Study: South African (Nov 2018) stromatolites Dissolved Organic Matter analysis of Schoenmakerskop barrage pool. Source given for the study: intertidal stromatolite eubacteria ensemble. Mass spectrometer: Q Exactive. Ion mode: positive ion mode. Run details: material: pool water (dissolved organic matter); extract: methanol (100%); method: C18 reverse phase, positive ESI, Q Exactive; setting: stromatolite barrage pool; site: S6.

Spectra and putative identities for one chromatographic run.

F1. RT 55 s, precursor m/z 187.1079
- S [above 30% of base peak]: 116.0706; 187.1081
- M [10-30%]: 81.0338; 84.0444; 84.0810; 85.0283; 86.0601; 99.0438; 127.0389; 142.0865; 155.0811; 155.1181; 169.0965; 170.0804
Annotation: C8H15N2O3+; most likely C8H14N2O3 as [M+H]+. No structure assigned.
Possible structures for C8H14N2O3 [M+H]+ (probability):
  Alanyl-proline, CC(N)C(=O)N1CCCC1C(=O)O (42%)
  none of these (58%)
Assigned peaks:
  81.0338 C5H5O+ (loss of C3H10N2O2)
  84.0444 C4H6NO+ (loss of C4H9NO2)
  84.0810 C5H10N+ (loss of C3H5NO3)
  85.0283 C4H5O2+ (loss of C4H10N2O)
  86.0601 C4H8NO+ (loss of C4H7NO2)
  99.0438 C5H7O2+ (loss of C3H8N2O)
  116.0706 C5H10NO2+ (loss of C3H5NO)
  127.0389 C6H7O3+ (loss of C2H8N2)
  142.0865 C7H12NO2+ (loss of CH3NO)
  155.0811 C7H11N2O2+ (loss of CH4O)
  169.0965 C8H13N2O2+ (loss of H2O)
  170.0804 C8H12NO3+ (loss of NH3)
  187.1081 C8H15N2O3+ precursor

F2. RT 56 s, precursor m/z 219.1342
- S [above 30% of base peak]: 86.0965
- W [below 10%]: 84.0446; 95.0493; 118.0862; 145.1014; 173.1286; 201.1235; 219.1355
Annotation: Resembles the [M+H]+ spectrum of gamma-Glutamyl-2-aminobutyric acid (CCC(NC(=O)CCC(N)C(=O)O)C(=O)O, m/z 233.1132); the precursor differs by +H2 -O. So [M+H]+ of C9H18N2O4. The formula is firmer than the structure.
Assigned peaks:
  84.0446 C4H6NO+ (loss of C5H13NO3)
  86.0965 C5H12N+ (loss of C4H7NO4)
  118.0862 C5H12NO2+ (loss of C4H7NO2)
  173.1286 C8H17N2O2+ (loss of CH2O2)
  219.1355 C9H19N2O4+ precursor

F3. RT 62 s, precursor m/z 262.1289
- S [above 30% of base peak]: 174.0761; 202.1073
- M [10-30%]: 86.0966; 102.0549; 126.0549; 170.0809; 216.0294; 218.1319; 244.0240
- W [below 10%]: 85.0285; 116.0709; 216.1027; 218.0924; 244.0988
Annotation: C11H20NO6+; most likely C11H19NO6 as [M+H]+. No structure assigned.
Assigned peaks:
  85.0285 C4H5O2+ (loss of C7H15NO4)
  86.0966 C5H12N+ (loss of C6H8O6)
  102.0549 C4H8NO2+ (loss of C7H12O4)
  116.0709 C5H10NO2+ (loss of C6H10O4)
  126.0549 C6H8NO2+ (loss of C5H12O4)
  170.0809 C8H12NO3+ (loss of C3H8O3)
  174.0761 C7H12NO4+ (loss of C4H8O2)
  202.1073 C9H16NO4+ (loss of C2H4O2)

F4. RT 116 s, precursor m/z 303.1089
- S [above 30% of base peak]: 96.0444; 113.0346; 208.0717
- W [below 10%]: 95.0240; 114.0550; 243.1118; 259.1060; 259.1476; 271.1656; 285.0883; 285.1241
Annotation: Ion C14H15N4O4+; neutral C14H14N4O4, RDBE 10; structure open.
Assigned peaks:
  95.0240 C4H3N2O+
  96.0444 C5H6NO+
  113.0346 C4H5N2O2+ (loss of C10H10N2O2)
  208.0717 C9H10N3O3+ (loss of C5H5NO)

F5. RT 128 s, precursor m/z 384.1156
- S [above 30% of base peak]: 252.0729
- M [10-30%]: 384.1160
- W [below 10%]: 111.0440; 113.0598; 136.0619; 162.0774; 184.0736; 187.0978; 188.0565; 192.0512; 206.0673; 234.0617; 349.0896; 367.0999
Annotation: Tentative: S-N6-succinyladenosine (C14H17N5O8, [M+H]+), O=C(O)CC(Nc1ncnc2c1ncn2C1OC(CO)C(O)C1O)C(=O)O, or a close isomer.
Assigned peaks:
  136.0619 C5H6N5+
  162.0774 C7H8N5+
  188.0565 C8H6N5O+ (loss of C6H12O7)
  206.0673 C8H8N5O2+ (loss of C6H10O6)
  252.0729 C9H10N5O4+ (loss of C5H8O4)
  384.1160 C14H18N5O8+ precursor

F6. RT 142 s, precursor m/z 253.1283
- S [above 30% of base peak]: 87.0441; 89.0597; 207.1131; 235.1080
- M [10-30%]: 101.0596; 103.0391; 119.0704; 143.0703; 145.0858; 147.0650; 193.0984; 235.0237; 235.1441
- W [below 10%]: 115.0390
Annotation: Composition C10H21O7+; not identified further.
Assigned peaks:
  87.0441 C4H7O2+ (loss of C6H14O5)
  89.0597 C4H9O2+ (loss of C6H12O5)
  101.0596 C5H9O2+ (loss of C5H12O5)
  103.0391 C4H7O3+ (loss of C6H14O4)
  115.0390 C5H7O3+ (loss of C5H14O4)
  119.0704 C5H11O3+ (loss of C5H10O4)
  143.0703 C7H11O3+ (loss of C3H10O4)
  145.0858 C7H13O3+ (loss of C3H8O4)
  147.0650 C6H11O4+ (loss of C4H10O3)

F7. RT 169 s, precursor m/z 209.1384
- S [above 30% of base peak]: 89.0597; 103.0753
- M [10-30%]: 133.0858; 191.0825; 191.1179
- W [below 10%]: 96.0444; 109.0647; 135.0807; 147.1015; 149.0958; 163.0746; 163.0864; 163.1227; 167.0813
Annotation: C9H21O5+; most likely C9H20O5 as [M+H]+. No structure assigned.
Possible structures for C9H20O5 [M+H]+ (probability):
  COCCOCCOCCOCCO (44%)
  none of these (56%)
Assigned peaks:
  89.0597 C4H9O2+ (loss of C5H12O3)
  103.0753 C5H11O2+ (loss of C4H10O3)
  109.0647 C7H9O+ (loss of C2H12O4)
  147.1015 C7H15O3+ (loss of C2H6O2)

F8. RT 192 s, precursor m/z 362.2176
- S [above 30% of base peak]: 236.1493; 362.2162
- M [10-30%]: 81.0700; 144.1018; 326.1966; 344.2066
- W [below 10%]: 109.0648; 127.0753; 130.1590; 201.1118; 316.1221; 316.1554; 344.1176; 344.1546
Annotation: Best formula C17H31NO7 as [M+H]+; not identified further.
Assigned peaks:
  81.0700 C6H9+
  130.1590 C8H20N+
  144.1018 C7H14NO2+
  236.1493 C10H22NO5+ (loss of C7H10O2)
  326.1966 C17H28NO5+ (loss of 2 H2O)
  344.2066 C17H30NO6+ (loss of H2O)
  362.2162 C17H32NO7+ precursor

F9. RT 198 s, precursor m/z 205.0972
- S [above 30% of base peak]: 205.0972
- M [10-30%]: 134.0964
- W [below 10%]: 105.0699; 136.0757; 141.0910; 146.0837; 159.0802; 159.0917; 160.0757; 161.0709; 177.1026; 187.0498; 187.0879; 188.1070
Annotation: Composition C11H13N2O2+; not identified further.
Assigned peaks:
  105.0699 C8H9+ (loss of C3H4N2O2)
  134.0964 C9H12N+ (loss of C2HNO2)
  136.0757 C8H10NO+ (loss of C3H3NO)
  159.0917 C10H11N2+ (loss of CH2O2)
  160.0757 C10H10NO+ (loss of CH3NO)
  161.0709 C9H9N2O+ (loss of C2H4O)
  177.1026 C10H13N2O+ (loss of CO)
  205.0972 C11H13N2O2+ precursor

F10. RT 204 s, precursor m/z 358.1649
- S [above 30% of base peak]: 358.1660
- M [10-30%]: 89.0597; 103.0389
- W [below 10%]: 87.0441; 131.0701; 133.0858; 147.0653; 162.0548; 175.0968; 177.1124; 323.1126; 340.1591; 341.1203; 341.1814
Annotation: Level 4: C20H24NO5+.
Assigned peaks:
  87.0441 C4H7O2+
  103.0389 C4H7O3+
  131.0701 C6H11O3+
  147.0653 C6H11O4+
  162.0548 C9H8NO2+ (loss of C11H16O3)
  175.0968 C8H15O4+ (loss of C12H9NO)
  358.1660 C20H24NO5+ precursor

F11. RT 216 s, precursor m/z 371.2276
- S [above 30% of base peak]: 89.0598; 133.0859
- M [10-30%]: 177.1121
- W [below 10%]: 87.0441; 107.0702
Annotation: [M+H]+ of C16H34O9: Octaethylene glycol, OCCOCCOCCOCCOCCOCCOCCOCCO. Class: Organooxygen compounds.
Possible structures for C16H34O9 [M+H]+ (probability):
  Octaethylene glycol, OCCOCCOCCOCCOCCOCCOCCOCCO (92%)
  none of these (8%)
Assigned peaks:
  87.0441 C4H7O2+
  89.0598 C4H9O2+ (*CCOCCO)
  177.1121 C8H17O4+ (*CCOCCOCCOCCO)

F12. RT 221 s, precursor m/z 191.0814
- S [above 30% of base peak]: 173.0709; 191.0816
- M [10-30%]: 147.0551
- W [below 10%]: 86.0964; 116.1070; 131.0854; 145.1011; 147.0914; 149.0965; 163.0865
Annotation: Composition C10H11N2O2+; not identified further.
Assigned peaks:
  147.0551 C8H7N2O+ (loss of C2H4O)
  163.0865 C9H11N2O+ (loss of CO)
  173.0709 C10H9N2O+ (loss of H2O)
  191.0816 C10H11N2O2+ precursor

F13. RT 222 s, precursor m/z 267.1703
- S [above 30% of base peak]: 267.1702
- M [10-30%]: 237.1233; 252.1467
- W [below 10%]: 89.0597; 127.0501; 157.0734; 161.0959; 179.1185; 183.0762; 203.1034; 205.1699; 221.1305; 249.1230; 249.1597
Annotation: Best ion formula, uncertain: C14H23N2O3+.
Assigned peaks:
  127.0501 C5H7N2O2+ (loss of C9H16O)
  179.1185 C10H15N2O+ (loss of C4H8O2)
  183.0762 C8H11N2O3+ (loss of C6H12)
  205.1699 C13H21N2+ (loss of CH2O3)
  237.1233 C12H17N2O3+ (loss of C2H6)
  249.1597 C14H21N2O2+ (loss of H2O)
  252.1467 C13H20N2O3+•
  267.1702 C14H23N2O3+ precursor

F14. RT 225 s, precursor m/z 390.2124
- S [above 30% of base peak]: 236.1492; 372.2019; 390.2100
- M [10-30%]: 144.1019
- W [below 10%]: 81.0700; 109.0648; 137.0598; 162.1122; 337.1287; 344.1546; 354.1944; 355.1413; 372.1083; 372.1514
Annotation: Best ion formula, uncertain: C18H32NO8+.
Assigned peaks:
  81.0700 C6H9+
  109.0648 C7H9O+
  137.0598 C8H9O2+
  144.1019 C7H14NO2+
  162.1122 C7H16NO3+
  236.1492 C10H22NO5+ (loss of C8H10O3)
  372.2019 C18H30NO7+ (loss of H2O)
  390.2100 C18H32NO8+ precursor

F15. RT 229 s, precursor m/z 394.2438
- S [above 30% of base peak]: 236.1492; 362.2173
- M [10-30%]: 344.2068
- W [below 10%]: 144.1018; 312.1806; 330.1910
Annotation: Best ion formula, uncertain: C18H36NO8+.
Assigned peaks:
  144.1018 C7H14NO2+
  236.1492 C10H22NO5+ (loss of C8H14O3)
  312.1806 C16H26NO5+ (loss of C2H10O3)
  330.1910 C16H28NO6+ (loss of C2H8O2)
  344.2068 C17H30NO6+ (loss of CH6O2)
  362.2173 C17H32NO7+ (loss of CH4O)

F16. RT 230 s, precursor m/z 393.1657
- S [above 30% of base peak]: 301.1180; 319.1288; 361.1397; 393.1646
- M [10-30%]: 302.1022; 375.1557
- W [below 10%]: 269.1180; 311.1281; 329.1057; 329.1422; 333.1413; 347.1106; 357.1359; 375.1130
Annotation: Best ion formula, uncertain: C19H25N2O7+.
Assigned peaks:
  269.1180 C17H17O3+ (loss of C2H8N2O4)
  301.1180 C16H17N2O4+ (loss of C3H8O3)
  302.1022 C16H16NO5+ (loss of C3H9NO2)
  319.1288 C16H19N2O5+ (loss of C3H6O2)
  361.1397 C18H21N2O6+ (loss of CH4O)
  375.1557 C19H23N2O6+ (loss of H2O)
  393.1646 C19H25N2O7+ precursor

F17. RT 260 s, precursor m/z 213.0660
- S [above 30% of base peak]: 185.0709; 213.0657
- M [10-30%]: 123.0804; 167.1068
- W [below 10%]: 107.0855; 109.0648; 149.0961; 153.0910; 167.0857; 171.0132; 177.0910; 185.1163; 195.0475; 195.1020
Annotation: C12H9N2O2+; most likely C12H8N2O2 as [M+H]+. No structure assigned.
Possible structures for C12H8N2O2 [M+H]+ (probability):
  9H-pyrido[3,4-b]indole-3-carboxylic acid, O=C(O)c1cc2c(cn1)[nH]c1ccccc12 (22%)
  none of these (78%)
Assigned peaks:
  185.0709 C11H9N2O+ (loss of CO)
  213.0657 C12H9N2O2+ precursor

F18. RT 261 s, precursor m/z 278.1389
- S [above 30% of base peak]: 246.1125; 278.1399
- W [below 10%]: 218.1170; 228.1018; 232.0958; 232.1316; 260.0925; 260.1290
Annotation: C15H20NO4+; most likely C15H19NO4 as [M+H]+. No structure assigned.
Assigned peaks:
  228.1018 C14H14NO2+ (loss of CH6O2)
  246.1125 C14H16NO3+ (loss of CH4O)
  260.1290 C15H18NO3+ (loss of H2O)
  278.1399 C15H20NO4+ precursor

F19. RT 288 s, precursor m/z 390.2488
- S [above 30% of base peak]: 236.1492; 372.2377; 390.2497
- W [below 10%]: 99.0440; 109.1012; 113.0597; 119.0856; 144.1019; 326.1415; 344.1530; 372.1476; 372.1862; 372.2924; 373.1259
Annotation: Best ion formula, uncertain: C19H36NO7+.
Assigned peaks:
  109.1012 C8H13+
  144.1019 C7H14NO2+
  236.1492 C10H22NO5+ (loss of C9H14O2)
  372.2377 C19H34NO6+ (loss of H2O)
  390.2497 C19H36NO7+ precursor

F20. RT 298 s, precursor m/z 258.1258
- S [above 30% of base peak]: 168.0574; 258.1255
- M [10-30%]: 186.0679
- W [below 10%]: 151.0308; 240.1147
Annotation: C13H21ClNO2+; most likely C13H20ClNO2 as [M+H]+. No structure assigned.
Possible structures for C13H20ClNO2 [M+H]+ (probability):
  CC(NC(C)(C)CO)C(O)c1ccc(Cl)cc1 (15%)
  CC(NC(C)(C)CO)C(O)c1cccc(Cl)c1 (13%)
  none of these (72%)
Assigned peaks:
  168.0574 C9H11ClN+ (loss of C4H10O2)
  186.0679 C9H13ClNO+ (loss of C4H8O)
  240.1147 C13H19ClNO+ (loss of H2O)
  258.1255 C13H21ClNO2+ precursor

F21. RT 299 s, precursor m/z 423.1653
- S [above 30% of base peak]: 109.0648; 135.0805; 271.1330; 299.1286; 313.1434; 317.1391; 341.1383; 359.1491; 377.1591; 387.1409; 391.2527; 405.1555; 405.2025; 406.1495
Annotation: C21H27O9+; most likely C21H26O9 as [M+H]+. No structure assigned. Class: Prenol lipids.
Assigned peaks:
  109.0648 C7H9O+
  271.1330 C17H19O3+ (loss of C4H8O6)
  299.1286 C18H19O4+ (loss of C3H8O5)
  313.1434 C19H21O4+ (loss of C2H6O5)
  317.1391 C18H21O5+ (loss of C3H6O4)
  341.1383 C20H21O5+ (loss of CH6O4)
  359.1491 C20H23O6+ (loss of CH2O2 + H2O)
  377.1591 C20H25O7+ (loss of CH2O2)
  405.1555 C21H25O8+ (loss of H2O)

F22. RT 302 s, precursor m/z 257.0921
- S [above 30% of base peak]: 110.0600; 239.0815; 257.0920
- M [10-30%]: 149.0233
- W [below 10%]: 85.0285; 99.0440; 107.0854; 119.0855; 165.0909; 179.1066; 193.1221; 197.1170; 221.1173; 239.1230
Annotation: C14H13N2O3+; most likely C14H12N2O3 as [M+H]+. No structure assigned. Class: Benzene and substituted derivatives.
Assigned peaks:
  85.0285 C4H5O2+ (loss of C10H8N2O)
  110.0600 C6H8NO+ (loss of C8H5NO2)
  149.0233 C8H5O3+ (loss of C6H8N2)
  239.0815 C14H11N2O2+ (loss of H2O)
  257.0920 C14H13N2O3+ precursor

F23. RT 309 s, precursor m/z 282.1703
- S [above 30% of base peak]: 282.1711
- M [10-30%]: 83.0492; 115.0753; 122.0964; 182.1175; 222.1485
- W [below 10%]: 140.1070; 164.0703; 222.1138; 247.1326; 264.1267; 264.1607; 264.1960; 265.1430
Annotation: Composition C15H24NO4+; not identified further.
Assigned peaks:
  83.0492 C5H7O+ (loss of C10H17NO3)
  115.0753 C6H11O2+ (loss of C9H13NO2)
  122.0964 C8H12N+ (loss of C7H12O4)
  140.1070 C8H14NO+ (loss of C7H10O3)
  164.0703 C9H10NO2+ (loss of C6H14O2)
  182.1175 C10H16NO2+ (loss of C5H8O2)
  222.1485 C13H20NO2+ (loss of C2H4O2)
  247.1326 C15H19O3+ (loss of H2O + NH3)
  265.1430 C15H21O4+ (loss of NH3)
  282.1711 C15H24NO4+ precursor

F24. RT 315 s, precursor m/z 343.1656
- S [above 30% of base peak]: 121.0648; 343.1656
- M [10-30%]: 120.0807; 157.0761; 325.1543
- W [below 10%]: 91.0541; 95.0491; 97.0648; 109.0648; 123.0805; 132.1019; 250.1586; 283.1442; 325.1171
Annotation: C19H23N2O4+; most likely C19H22N2O4 as [M+H]+. No structure assigned.
Assigned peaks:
  97.0648 C6H9O+
  120.0807 C8H10N+
  121.0648 C8H9O+
  132.1019 C6H14NO2+
  157.0761 C10H9N2+ (loss of C9H14O4)
  283.1442 C17H19N2O2+ (loss of C2H4O2)
  325.1543 C19H21N2O3+ (loss of H2O)
  343.1656 C19H23N2O4+ precursor

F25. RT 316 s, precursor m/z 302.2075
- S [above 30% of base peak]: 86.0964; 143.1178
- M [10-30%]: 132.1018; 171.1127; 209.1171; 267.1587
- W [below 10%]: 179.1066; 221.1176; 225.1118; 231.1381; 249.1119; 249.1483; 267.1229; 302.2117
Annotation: C14H28N3O4+; most likely C14H27N3O4 as [M+H]+. No structure assigned.
Possible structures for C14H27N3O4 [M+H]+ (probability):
  Gly-Ile-Ile, CCC(C)C(NC(=O)C(NC(=O)CN)C(C)CC)C(=O)O (17%)
  Gly-Leu-Ile, CCC(C)C(NC(=O)C(CC(C)C)NC(=O)CN)C(=O)O (5%)
  Gly-Ile-Leu, CCC(C)C(NC(=O)CN)C(=O)NC(CC(C)C)C(=O)O (4%)
  none of these (74%)
Assigned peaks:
  86.0964 C5H12N+
  132.1018 C6H14NO2+ (loss of C8H14N2O2)
  143.1178 C7H15N2O+ (loss of C7H13NO3)
  171.1127 C8H15N2O2+ (loss of C6H13NO2)
  209.1171 C12H17O3+ (loss of C2H11N3O)

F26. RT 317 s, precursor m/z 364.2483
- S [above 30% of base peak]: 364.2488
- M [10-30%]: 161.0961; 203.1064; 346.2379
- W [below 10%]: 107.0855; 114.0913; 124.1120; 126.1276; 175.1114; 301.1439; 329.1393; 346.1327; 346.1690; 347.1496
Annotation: Composition C21H34NO4+; not identified further.
Assigned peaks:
  107.0855 C8H11+
  114.0913 C6H12NO+
  124.1120 C8H14N+
  126.1276 C8H16N+
  161.0961 C11H13O+
  175.1114 C12H15O+ (loss of C9H19NO3)
  203.1064 C13H15O2+ (loss of C8H19NO2)
  346.2379 C21H32NO3+ (loss of H2O)
  364.2488 C21H34NO4+ precursor

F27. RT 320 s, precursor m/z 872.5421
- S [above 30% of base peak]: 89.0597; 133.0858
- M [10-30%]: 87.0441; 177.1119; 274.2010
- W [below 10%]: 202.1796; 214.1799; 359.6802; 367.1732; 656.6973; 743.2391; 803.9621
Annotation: Composition C38H82NO20+; not identified further. Class: Organooxygen compounds.
Assigned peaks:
  87.0441 C4H7O2+
  89.0597 C4H9O2+
  177.1119 C8H17O4+
  202.1796 C11H24NO2+
  214.1799 C12H24NO2+
  274.2010 C14H28NO4+

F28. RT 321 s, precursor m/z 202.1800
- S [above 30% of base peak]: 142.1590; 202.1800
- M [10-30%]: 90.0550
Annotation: C11H24NO2+; most likely C11H23NO2 as [M+H]+. No structure assigned. Class: Carboxylic acids and derivatives.
Possible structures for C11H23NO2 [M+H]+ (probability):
  CCCCCC(CC)NC(C)C(=O)O (6%)
  3-(octylamino)propanoic acid, CCCCCCCCNCCC(=O)O (4%)
  none of these (90%)
Assigned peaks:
  90.0550 C3H8NO2+ (loss of C8H16)
  142.1590 C9H20N+ (loss of C2H4O2)
  202.1800 C11H24NO2+ precursor

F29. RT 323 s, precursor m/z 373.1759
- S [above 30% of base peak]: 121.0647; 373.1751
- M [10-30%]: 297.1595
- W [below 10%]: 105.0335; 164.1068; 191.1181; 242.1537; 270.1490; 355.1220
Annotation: Composition C20H25N2O5+; not identified further.
Assigned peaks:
  121.0647 C8H9O+
  297.1595 C18H21N2O2+ (loss of C2H4O3)
  373.1751 C20H25N2O5+ precursor

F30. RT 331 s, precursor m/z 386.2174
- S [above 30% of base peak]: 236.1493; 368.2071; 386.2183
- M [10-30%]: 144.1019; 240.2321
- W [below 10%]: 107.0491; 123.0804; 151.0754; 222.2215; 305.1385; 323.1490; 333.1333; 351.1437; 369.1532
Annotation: Precursor ion composition C19H32NO7+; no structure assigned.
Assigned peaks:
  107.0491 C7H7O+
  144.1019 C7H14NO2+
  151.0754 C9H11O2+
  222.2215 C15H28N+ (loss of C4H4O7)
  236.1493 C10H22NO5+ (loss of C9H10O2)
  240.2321 C15H30NO+ (loss of C4H2O6)
  305.1385 C17H21O5+ (loss of C2H11NO2)
  323.1490 C17H23O6+ (loss of C2H9NO)
  368.2071 C19H30NO6+ (loss of H2O)
  386.2183 C19H32NO7+ precursor

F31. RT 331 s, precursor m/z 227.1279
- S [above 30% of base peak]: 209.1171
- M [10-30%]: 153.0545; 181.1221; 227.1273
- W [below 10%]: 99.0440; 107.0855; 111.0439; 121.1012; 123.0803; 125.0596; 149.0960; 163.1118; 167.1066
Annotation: C12H19O4+; most likely C12H18O4 as [M+H]+. No structure assigned.
Assigned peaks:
  125.0596 C7H9O2+ (loss of C5H10O2)
  153.0545 C8H9O3+ (loss of C4H10O)
  167.1066 C10H15O2+ (loss of C2H4O2)
  181.1221 C11H17O2+ (loss of CH2O2)
  209.1171 C12H17O3+ (loss of H2O)
  227.1273 C12H19O4+ precursor

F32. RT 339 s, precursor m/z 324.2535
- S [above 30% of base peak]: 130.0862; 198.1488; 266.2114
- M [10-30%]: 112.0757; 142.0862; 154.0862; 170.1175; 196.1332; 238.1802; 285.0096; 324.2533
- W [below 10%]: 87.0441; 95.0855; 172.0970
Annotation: Composition C19H34NO3+; not identified further.
Assigned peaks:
  87.0441 C4H7O2+
  95.0855 C7H11+
  112.0757 C6H10NO+
  130.0862 C6H12NO2+ (loss of C13H22O)
  142.0862 C7H12NO2+ (loss of C12H22O)
  154.0862 C8H12NO2+ (loss of C11H22O)
  170.1175 C9H16NO2+ (loss of C10H18O)
  172.0970 C8H14NO3+ (loss of C11H20)
  196.1332 C11H18NO2+ (loss of C8H16O)
  198.1488 C11H20NO2+ (loss of C8H14O)
  238.1802 C14H24NO2+ (loss of C5H10O)
  266.2114 C16H28NO2+ (loss of C3H6O)
  324.2533 C19H34NO3+ precursor

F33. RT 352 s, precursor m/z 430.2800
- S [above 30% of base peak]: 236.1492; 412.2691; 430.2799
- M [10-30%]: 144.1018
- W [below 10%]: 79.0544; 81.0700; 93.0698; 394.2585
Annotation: C22H40NO7+; most likely C22H39NO7 as [M+H]+. No structure assigned.
Assigned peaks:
  144.1018 C7H14NO2+
  236.1492 C10H22NO5+ (loss of C12H18O2)
  394.2585 C22H36NO5+ (loss of 2 H2O)
  412.2691 C22H38NO6+ (loss of H2O)
  430.2799 C22H40NO7+ precursor
